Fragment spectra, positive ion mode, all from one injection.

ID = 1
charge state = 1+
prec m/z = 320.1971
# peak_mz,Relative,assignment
70.066,4.73,C4H8N+
74.097,4.13,C4H12N+
86.097,4.28,C5H12N+
119.061,31.01,C7H7N2+
161.107,85.55,C10H13N2+
203.118,28.69,C12H15N2O+
221.128,15.62,C12H17N2O2+ (C5H9NO lost)
274.159,3.81,
274.191,16.20,
320.196,100.00,C17H26N3O3+ precursor
//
Ion C17H26N3O3+, likely [M+H]+ of C17H25N3O3; structure open. Observed at 3.7 min.

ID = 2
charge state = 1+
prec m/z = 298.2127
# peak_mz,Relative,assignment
72.081,4.51,C4H10N+
83.061,19.79,C4H7N2+
123.081,9.11,C8H11O+
139.123,50.05,C8H15N2+
140.107,18.63,C8H14NO+
181.133,3.52,C10H17N2O+
199.144,27.17,C10H19N2O2+ (C5H9NO lost)
240.159,3.85,C13H22NO3+ (C2H6N2 lost)
252.207,23.79,C14H26N3O+ (CH2O2 lost)
298.212,100.00,C15H28N3O3+ precursor
//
Ion C15H28N3O3+, likely [M+H]+ of C15H27N3O3; structure open. Likely class: Carboxylic acids and derivatives. Observed at 3.7 min.

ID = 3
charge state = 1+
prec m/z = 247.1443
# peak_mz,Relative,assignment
186.115,8.12,
201.138,3.81,
214.109,7.09,
217.102,20.20,
229.133,100.00,C14H17N2O+ (H2O lost)
247.145,15.83,C14H19N2O2+ precursor
//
The ion is C14H19N2O2+. Observed at 3.8 min.

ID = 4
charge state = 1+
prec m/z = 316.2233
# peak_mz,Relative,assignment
72.081,7.84,C4H10N+
83.061,7.84,C4H7N2+
86.097,13.27,C5H12N+
123.081,7.18,C8H11O+
139.123,30.10,C8H15N2+
140.107,34.30,C8H14NO+
157.134,17.43,C8H17N2O+
199.144,15.72,C10H19N2O2+
252.206,14.69,
298.212,100.00,C15H28N3O3+ (H2O lost)
//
Best ion formula, uncertain: C15H30N3O4+. Observed at 3.8 min.
Structure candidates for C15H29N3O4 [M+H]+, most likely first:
  CC(C)CC(NC(=O)C(CC(C)C)NC(=O)CCN)C(=O)O 22%
  something else 78%

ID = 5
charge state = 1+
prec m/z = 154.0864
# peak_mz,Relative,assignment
81.070,16.61,C6H9+ (C2H3NO2 lost)
93.070,3.40,
109.065,36.74,C7H9O+ (CH3NO lost)
116.966,12.55,
127.075,4.85,C7H11O2+ (HCN lost)
130.982,78.66,
137.060,100.00,C8H9O2+ (NH3 lost)
154.086,25.15,C8H12NO2+ precursor
//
The ion is C8H12NO2+. Observed at 3.9 min.

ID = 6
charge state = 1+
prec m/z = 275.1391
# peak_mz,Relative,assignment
84.081,100.00,C5H10N+
107.050,17.85,C7H7O+
112.076,33.86,C6H10NO+
136.076,49.73,C8H10NO+
168.089,14.53,C8H12N2O2+•
169.097,13.96,C8H13N2O2+
247.144,12.68,C14H19N2O2+ (CO lost)
275.139,51.12,C15H19N2O3+ precursor
//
The ion is C15H19N2O3+. Observed at 4.0 min.

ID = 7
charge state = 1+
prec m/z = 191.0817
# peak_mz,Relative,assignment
118.066,6.27,C8H8N+ (C2H3NO2 lost)
128.049,13.60,C9H6N+ (CH5NO2 lost)
130.065,36.62,C9H8N+ (CH3NO2 lost)
132.045,25.51,C8H6NO+ (C2H5NO lost)
133.052,17.90,C8H7NO+•
145.076,70.80,C9H9N2+ (CH2O2 lost)
146.060,100.00,C9H8NO+ (CH3NO lost)
167.977,9.20,
173.071,49.22,C10H9N2O+ (H2O lost)
191.083,11.41,C10H11N2O2+ precursor
//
Ion C10H11N2O2+, likely [M+H]+ of C10H10N2O2; structure open. Observed at 4.0 min.
Structure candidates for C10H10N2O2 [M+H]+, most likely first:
  2-(1-hydroxyindol-3-yl)acetamide, NC(=O)Cc1cn(O)c2ccccc12 19%
  2-hydroxy-2-(1H-indol-3-yl)acetamide, NC(=O)C(O)c1c[nH]c2ccccc12 8%
  O=C1CC2(O)c3ccccc3NC2N1 (in silico) 3%
  something else 70%

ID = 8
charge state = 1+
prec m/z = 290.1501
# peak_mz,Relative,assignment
159.092,7.34,C10H11N2+
185.107,17.38,C12H13N2+
187.123,98.63,C12H15N2+
202.134,49.12,C12H16N3+ (C3H4O3 lost)
203.118,7.64,C12H15N2O+ (C3H5NO2 lost)
231.113,10.15,C13H15N2O2+ (C2H5NO lost)
244.144,30.64,C14H18N3O+ (CH2O2 lost)
248.139,59.57,C13H18N3O2+ (C2H2O lost)
272.139,14.22,C15H18N3O2+ (H2O lost)
290.150,100.00,C15H20N3O3+ precursor
//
Ion C15H20N3O3+, likely [M+H]+ of C15H19N3O3; structure open. Observed at 4.1 min.

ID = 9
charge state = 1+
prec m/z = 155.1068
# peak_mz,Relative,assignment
67.055,34.23,C5H7+ (C4H8O2 lost)
69.034,93.16,C4H5O+ (C5H10O lost)
69.071,18.68,C5H9+ (C4H6O2 lost)
71.050,58.25,C4H7O+ (C5H8O lost)
95.086,25.90,C7H11+ (C2H4O2 lost)
99.044,33.23,C5H7O2+ (C4H8 lost)
109.101,95.95,C8H13+ (CH2O2 lost)
113.060,49.17,C6H9O2+ (C3H6 lost)
137.096,100.00,C9H13O+ (H2O lost)
155.107,47.09,C9H15O2+ precursor
//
Ion C9H15O2+, likely [M+H]+ of C9H14O2; structure open. Observed at 4.2 min.
Structure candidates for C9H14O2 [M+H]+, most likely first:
  CC1CC(=O)C=C(C(C)C)O1 (in silico) 13%
  5-hydroxy-2-methylocta-4,6-dien-3-one, CC=CC(O)=CC(=O)C(C)C 7%
  non-2-ene-4,6-dione, CC=CC(=O)CC(=O)CCC 4%
  something else 76%

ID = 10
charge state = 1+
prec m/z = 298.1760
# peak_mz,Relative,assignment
72.081,24.76,C4H10N+
111.092,23.54,C6H11N2+
114.092,15.30,C6H12NO+
118.086,11.25,C5H12NO2+
124.076,14.06,C7H10NO+
126.091,10.80,C7H12NO+
139.087,100.00,C7H11N2O+
153.102,35.79,C8H13N2O+
216.818,21.08,
298.175,16.75,C14H24N3O4+ precursor
//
Ion C14H24N3O4+, likely [M+H]+ of C14H23N3O4; structure open. Observed at 4.3 min.

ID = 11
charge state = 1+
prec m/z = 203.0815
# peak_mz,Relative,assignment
74.024,3.62,
81.070,3.15,
130.065,100.00,C9H8N+ (C2H3NO2 lost)
132.081,6.93,C9H10N+ (C2HNO2 lost)
157.076,56.01,C10H9N2+ (CH2O2 lost)
185.071,8.73,C11H9N2O+ (H2O lost)
203.082,76.22,C11H11N2O2+ precursor
//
The ion is C11H11N2O2+. Observed at 4.3 min.
Structure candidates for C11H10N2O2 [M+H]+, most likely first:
  Imino-tryptophan, N=C(Cc1c[nH]c2ccccc12)C(=O)O 11%
  something else 89%

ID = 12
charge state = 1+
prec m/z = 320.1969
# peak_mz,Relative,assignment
109.065,20.51,C7H9O+
119.061,13.95,C7H7N2+
161.107,19.91,C10H13N2+
165.066,11.19,C8H9N2O2+
180.138,4.04,C11H18NO+
183.077,6.16,C8H11N2O3+
221.128,13.15,
226.144,10.68,C12H20NO3+ (C5H6N2 lost)
274.191,10.71,C16H24N3O+ (CH2O2 lost)
320.197,100.00,C17H26N3O3+ precursor
//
Ion C17H26N3O3+, likely [M+H]+ of C17H25N3O3; structure open. Observed at 4.4 min.

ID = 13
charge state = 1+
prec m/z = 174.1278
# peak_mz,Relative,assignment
57.070,5.31,C4H9+
89.964,7.07,
114.128,16.61,
117.959,4.93,
118.065,6.07,C8H8N+ (C4H8 lost)
132.081,22.34,C9H10N+ (C3H6 lost)
145.089,5.72,C10H11N+•
146.060,3.85,
159.104,5.37,C11H13N+•
174.128,100.00,C12H16N+ precursor
//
Ion C12H16N+, likely [M+H]+ of C12H15N; structure open. Observed at 4.4 min.
Structure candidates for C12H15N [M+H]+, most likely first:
  2,2,4-Trimethyl-1,2-dihydroquinoline, CC1=CC(C)(C)Nc2ccccc21 22%
  CC1Cc2cccc3c2N1C(C)C3 4%
  something else 74%

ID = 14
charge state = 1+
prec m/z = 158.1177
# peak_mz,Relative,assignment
113.096,38.45,C7H13O+ (CH3NO lost)
141.091,100.00,C8H13O2+ (NH3 lost)
//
The ion is C8H16NO2+. Observed at 4.4 min.

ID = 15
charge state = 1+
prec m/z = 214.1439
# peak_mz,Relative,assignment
97.065,12.40,C6H9O+
124.076,96.04,C7H10NO+ (C4H10O2 lost)
136.112,9.83,C9H14N+ (C2H6O3 lost)
138.091,74.61,C8H12NO+ (C3H8O2 lost)
140.107,11.26,C8H14NO+ (C3H6O2 lost)
150.128,42.09,C10H16N+ (CH2O2 + H2O lost)
152.107,9.18,C9H14NO+ (C2H6O2 lost)
178.123,43.58,C11H16NO+ (2 H2O lost)
196.133,26.25,C11H18NO2+ (H2O lost)
214.144,100.00,C11H20NO3+ precursor
//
The ion is C11H20NO3+. Observed at 4.4 min.

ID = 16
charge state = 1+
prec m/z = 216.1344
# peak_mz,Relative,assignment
60.045,22.94,C2H6NO+
84.081,100.00,C5H10N+
127.087,3.14,
129.102,72.71,C6H13N2O+ (C3H5NO2 lost)
171.113,45.17,C8H15N2O2+ (CH3NO lost)
199.108,14.61,C9H15N2O3+ (NH3 lost)
216.133,5.93,C9H18N3O3+ precursor
//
The ion is C9H18N3O3+. Likely class: Carboxylic acids and derivatives. Observed at 4.5 min.

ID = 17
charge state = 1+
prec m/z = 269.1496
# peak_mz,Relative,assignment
84.081,100.00,C5H10N+
178.123,12.12,C11H16NO+ (C2H5NO3 lost)
205.134,13.49,C12H17N2O+ (CH2O2 + H2O lost)
223.144,31.25,C12H19N2O2+ (CH2O2 lost)
269.150,4.24,C13H21N2O4+ precursor
//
Ion C13H21N2O4+, likely [M+H]+ of C13H20N2O4; structure open. Likely class: Carboxylic acids and derivatives. Observed at 4.5 min.
Structure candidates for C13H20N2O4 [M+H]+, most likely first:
  C#CC1CCOC1C(=O)NCCCCC(N)C(=O)O 10%
  something else 90%

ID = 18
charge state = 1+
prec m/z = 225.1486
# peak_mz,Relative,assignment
71.050,27.37,C4H7O+
97.065,26.33,C6H9O+
99.044,100.00,C5H7O2+
107.086,21.50,C8H11+
109.065,18.60,C7H9O+
125.096,10.82,C8H13O+
131.086,12.02,C10H11+ (C3H10O3 lost)
147.117,16.40,C11H15+ (C2H6O3 lost)
149.096,45.40,C10H13O+ (C3H8O2 lost)
207.138,21.56,C13H19O2+ (H2O lost)
//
Ion C13H21O3+, likely [M+H]+ of C13H20O3; structure open. Observed at 4.6 min.

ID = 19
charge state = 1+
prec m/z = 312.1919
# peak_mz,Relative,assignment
72.081,43.43,C4H10N+
83.086,34.35,C6H11+
109.065,31.20,C7H9O+
111.056,37.72,C5H7N2O+
116.071,20.08,C5H10NO2+
118.087,23.83,C5H12NO2+
125.108,20.06,C7H13N2+
153.102,100.00,C8H13N2O+
226.144,27.17,C12H20NO3+ (C3H6N2O lost)
312.191,53.86,C15H26N3O4+ precursor
//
Ion C15H26N3O4+, likely [M+H]+ of C15H25N3O4; structure open. Observed at 4.6 min.
Structure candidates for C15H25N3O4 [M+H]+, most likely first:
  CCNC(=O)N1C(CC(=O)OCC)C(=O)NC2CCCCC21 22%
  something else 78%

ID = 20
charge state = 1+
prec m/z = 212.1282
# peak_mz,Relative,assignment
87.045,3.54,
96.081,4.14,C6H10N+
124.076,100.00,C7H10NO+ (C4H8O2 lost)
126.091,5.29,C7H12NO+ (C4H6O2 lost)
138.091,25.85,C8H12NO+ (C3H6O2 lost)
166.123,7.20,C10H16NO+ (CH2O2 lost)
176.107,4.57,C11H14NO+ (2 H2O lost)
194.117,6.46,C11H16NO2+ (H2O lost)
212.128,11.34,C11H18NO3+ precursor
//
The ion is C11H18NO3+. Observed at 4.6 min.

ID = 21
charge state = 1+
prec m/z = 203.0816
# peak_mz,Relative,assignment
95.086,4.70,
119.086,8.38,C9H11+ (C2N2O2 lost)
130.065,38.16,C9H8N+ (C2H3NO2 lost)
133.102,6.03,
145.102,5.36,
147.117,10.57,
157.076,100.00,C10H9N2+ (CH2O2 lost)
157.099,4.65,
185.071,6.55,C11H9N2O+ (H2O lost)
203.082,80.86,C11H11N2O2+ precursor
//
The ion is C11H11N2O2+. Observed at 4.7 min.

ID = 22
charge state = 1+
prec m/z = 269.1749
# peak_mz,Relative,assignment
83.050,43.21,C5H7O+
145.101,50.98,C11H13+
147.117,35.77,C11H15+
157.101,41.21,C12H13+
173.096,79.10,C12H13O+ (C3H12O3 lost)
175.112,100.00,C12H15O+ (C3H10O3 lost)
187.148,34.18,C14H19+ (CH6O4 lost)
203.143,30.22,C14H19O+ (CH6O3 lost)
215.143,83.54,C15H19O+ (3 H2O lost)
233.154,33.37,C15H21O2+ (2 H2O lost)
//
The ion is C15H25O4+. Likely class: Prenol lipids. Observed at 4.7 min.

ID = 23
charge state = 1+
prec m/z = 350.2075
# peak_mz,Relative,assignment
109.065,10.13,C7H9O+
120.081,3.00,C8H10N+
125.071,3.11,C6H9N2O+
149.071,7.79,C8H9N2O+
191.118,15.01,C11H15N2O+
219.012,3.46,
226.144,2.53,C12H20NO3+
251.140,17.40,C13H19N2O3+ (C5H9NO lost)
304.202,10.75,
350.207,100.00,C18H28N3O4+ precursor
//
The ion is C18H28N3O4+. Likely class: Carboxylic acids and derivatives. Observed at 4.7 min.

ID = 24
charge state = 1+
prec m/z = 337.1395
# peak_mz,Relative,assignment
86.097,13.31,C5H12N+
136.076,100.00,C8H10NO+
138.055,33.06,C7H8NO2+
164.071,83.94,C9H10NO2+
166.050,61.77,C8H8NO3+
182.081,11.43,C9H12NO3+
274.106,10.46,
301.118,12.95,
302.103,11.47,C16H16NO5+ (H2O + NH3 lost)
319.128,46.68,
//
The ion is C16H21N2O6+. Observed at 4.7 min.

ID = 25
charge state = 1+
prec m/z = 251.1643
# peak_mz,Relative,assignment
59.050,14.21,C3H7O+
83.050,27.54,C5H7O+
145.101,25.90,C11H13+
147.117,35.18,C11H15+
157.102,35.52,C12H13+ (C3H10O3 lost)
173.096,21.90,C12H13O+ (C3H10O2 lost)
175.112,100.00,C12H15O+ (C3H8O2 lost)
187.148,21.17,C14H19+ (CH2O2 + H2O lost)
205.159,18.88,C14H21O+ (CH2O2 lost)
215.144,29.25,C15H19O+ (2 H2O lost)
//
The ion is C15H23O3+. Observed at 4.7 min.

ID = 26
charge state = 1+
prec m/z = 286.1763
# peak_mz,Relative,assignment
72.081,68.60,C4H10N+
85.040,12.70,C3H5N2O+
114.092,47.05,C6H12NO+
118.086,19.25,C5H12NO2+
127.087,100.00,C6H11N2O+
142.086,8.89,C7H12NO2+
181.134,28.66,C10H17N2O+
217.985,8.48,
240.171,65.48,C12H22N3O2+ (CH2O2 lost)
286.176,10.64,C13H24N3O4+ precursor
//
Ion C13H24N3O4+, likely [M+H]+ of C13H23N3O4; structure open. Observed at 4.7 min.

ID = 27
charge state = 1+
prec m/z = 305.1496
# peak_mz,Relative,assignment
55.055,3.81,
81.070,3.88,
121.102,4.62,C9H13+
122.060,27.93,C7H8NO+
138.091,100.00,C8H12NO+
150.055,15.92,C8H8NO2+
169.182,3.59,
245.129,9.31,C14H17N2O2+ (C2H4O2 lost)
287.139,10.54,C16H19N2O3+ (H2O lost)
290.104,5.37,
//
Ion C16H21N2O4+, likely [M+H]+ of C16H20N2O4; structure open. Observed at 4.8 min.

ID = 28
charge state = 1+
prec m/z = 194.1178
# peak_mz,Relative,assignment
58.066,13.85,C3H8N+
71.050,9.34,C4H7O+
96.082,11.25,C6H10N+ (C5H6O2 lost)
121.028,18.79,C7H5O2+ (C4H11N lost)
124.076,18.33,C7H10NO+ (C4H6O lost)
135.044,26.90,C8H7O2+ (C3H9N lost)
136.084,9.81,
166.123,50.00,C10H16NO+ (CO lost)
176.107,61.33,C11H14NO+ (H2O lost)
194.117,100.00,C11H16NO2+ precursor
//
Best ion formula, uncertain: C11H16NO2+. Observed at 4.8 min.

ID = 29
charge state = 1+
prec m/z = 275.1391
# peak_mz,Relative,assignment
200.095,7.54,
212.107,18.32,C14H14NO+ (CH5NO2 lost)
228.089,42.68,C13H12N2O2+•
229.097,46.26,C13H13N2O2+ (C2H6O lost)
229.134,12.26,C14H17N2O+ (CH2O2 lost)
239.119,6.04,C15H15N2O+ (2 H2O lost)
242.105,75.29,C14H14N2O2+•
257.097,7.06,
257.128,100.00,C15H17N2O2+ (H2O lost)
275.140,22.81,C15H19N2O3+ precursor
//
Ion C15H19N2O3+, likely [M+H]+ of C15H18N2O3; structure open. Observed at 4.9 min.

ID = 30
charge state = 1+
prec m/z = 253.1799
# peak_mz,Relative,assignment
81.071,11.46,C6H9+
85.066,11.89,C5H9O+
95.050,11.78,C6H7O+
95.086,11.18,C7H11+
99.081,11.75,C6H11O+
107.086,13.95,C8H11+
111.081,27.98,C7H11O+
125.096,100.00,C8H13O+
141.054,10.10,C7H9O3+
197.117,14.28,
//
The ion is C15H25O3+. Observed at 4.9 min.

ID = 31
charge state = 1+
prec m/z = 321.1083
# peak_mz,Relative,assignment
229.096,10.60,
233.093,28.59,C12H13N2O3+ (C3H4O3 lost)
257.093,35.01,C14H13N2O3+ (CH2O2 + H2O lost)
259.107,14.37,
260.092,27.51,C14H14NO4+ (CH3NO2 lost)
261.087,58.59,C13H13N2O4+ (C2H4O2 lost)
275.103,25.20,C14H15N2O4+ (CH2O2 lost)
276.088,10.75,C14H14NO5+ (CH3NO lost)
303.095,13.93,
321.107,100.00,C15H17N2O6+ precursor
//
The ion is C15H17N2O6+. Observed at 5.0 min.

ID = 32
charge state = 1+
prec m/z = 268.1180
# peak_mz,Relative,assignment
136.075,17.68,
162.055,45.39,C9H8NO2+
164.070,15.78,C9H10NO2+
178.086,86.28,C10H12NO2+ (C3H6O3 lost)
190.086,29.37,C11H12NO2+ (C2H6O3 lost)
204.102,31.91,C12H14NO2+ (CH2O2 + H2O lost)
206.081,97.12,C11H12NO3+ (C2H6O2 lost)
208.061,17.13,C10H10NO4+ (C3H8O lost)
232.097,100.00,C13H14NO3+ (2 H2O lost)
250.107,45.36,
//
Ion C13H18NO5+, likely [M+H]+ of C13H17NO5; structure open. Observed at 5.0 min.

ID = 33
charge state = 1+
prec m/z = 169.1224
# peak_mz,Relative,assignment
57.045,16.48,
69.070,11.74,C5H9+
81.070,14.54,C6H9+ (C4H8O2 lost)
95.050,13.78,C6H7O+ (C4H10O lost)
107.086,14.84,C8H11+ (C2H6O2 lost)
109.102,44.19,C8H13+ (C2H4O2 lost)
123.117,13.49,C9H15+ (CH2O2 lost)
127.112,22.66,C8H15O+ (C2H2O lost)
151.112,28.25,C10H15O+ (H2O lost)
169.122,100.00,C10H17O2+ precursor
//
Ion C10H17O2+, likely [M+H]+ of C10H16O2; structure open. Observed at 5.0 min.

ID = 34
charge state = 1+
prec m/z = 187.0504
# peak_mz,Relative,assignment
72.938,5.84,
90.948,4.71,
113.964,5.82,
114.034,3.64,
120.045,4.39,C7H6NO+ (C3HNO lost)
141.045,3.88,C9H5N2+ (CH2O2 lost)
162.055,3.60,
169.040,12.73,
170.048,32.30,C10H6N2O+•
187.050,100.00,C10H7N2O2+ precursor
//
Ion C10H7N2O2+, likely [M+H]+ of C10H6N2O2; structure open. Observed at 5.0 min.

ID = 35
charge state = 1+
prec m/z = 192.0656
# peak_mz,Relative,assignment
67.055,7.98,C5H7+
94.066,8.03,C6H8N+ (C4H2O3 lost)
95.086,5.99,
122.060,10.53,C7H8NO+ (C3H2O2 lost)
136.076,8.60,C8H10NO+ (C2O2 lost)
150.055,100.00,C8H8NO2+ (C2H2O lost)
164.071,50.39,C9H10NO2+ (CO lost)
164.107,9.64,
//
The ion is C10H10NO3+. Observed at 5.1 min.

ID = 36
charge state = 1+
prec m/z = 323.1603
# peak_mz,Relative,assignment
124.076,28.32,C7H10NO+
136.076,14.20,C8H10NO+
164.071,100.00,C9H10NO2+
182.081,42.24,C9H12NO3+
//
Best ion formula, uncertain: C16H23N2O5+. Observed at 5.1 min.

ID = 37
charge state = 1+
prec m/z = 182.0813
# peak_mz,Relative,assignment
116.966,5.15,
124.076,36.52,C7H10NO+ (C2H2O2 lost)
136.076,100.00,C8H10NO+ (CH2O2 lost)
139.983,5.33,
164.071,82.28,C9H10NO2+ (H2O lost)
//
The ion is C9H12NO3+. Observed at 5.1 min.

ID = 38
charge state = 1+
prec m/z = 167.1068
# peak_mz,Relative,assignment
71.050,8.85,C4H7O+ (C6H8O lost)
79.055,14.51,C6H7+ (C4H8O2 lost)
81.071,18.84,C6H9+ (C4H6O2 lost)
93.070,16.81,C7H9+ (C3H6O2 lost)
107.086,100.00,C8H11+ (C2H4O2 lost)
109.065,35.86,C7H9O+ (C3H6O lost)
121.101,37.74,C9H13+ (CH2O2 lost)
149.045,10.94,
149.096,94.29,C10H13O+ (H2O lost)
167.106,78.86,C10H15O2+ precursor
//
The ion is C10H15O2+. Observed at 5.1 min.

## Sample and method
Organism or sample type: Nostoc punctiforme PCC 73102
Acquired on: Q Exactive HF
Extract: solid-phase extraction of supernatant
Material: culture supernatant (SPE)
Method: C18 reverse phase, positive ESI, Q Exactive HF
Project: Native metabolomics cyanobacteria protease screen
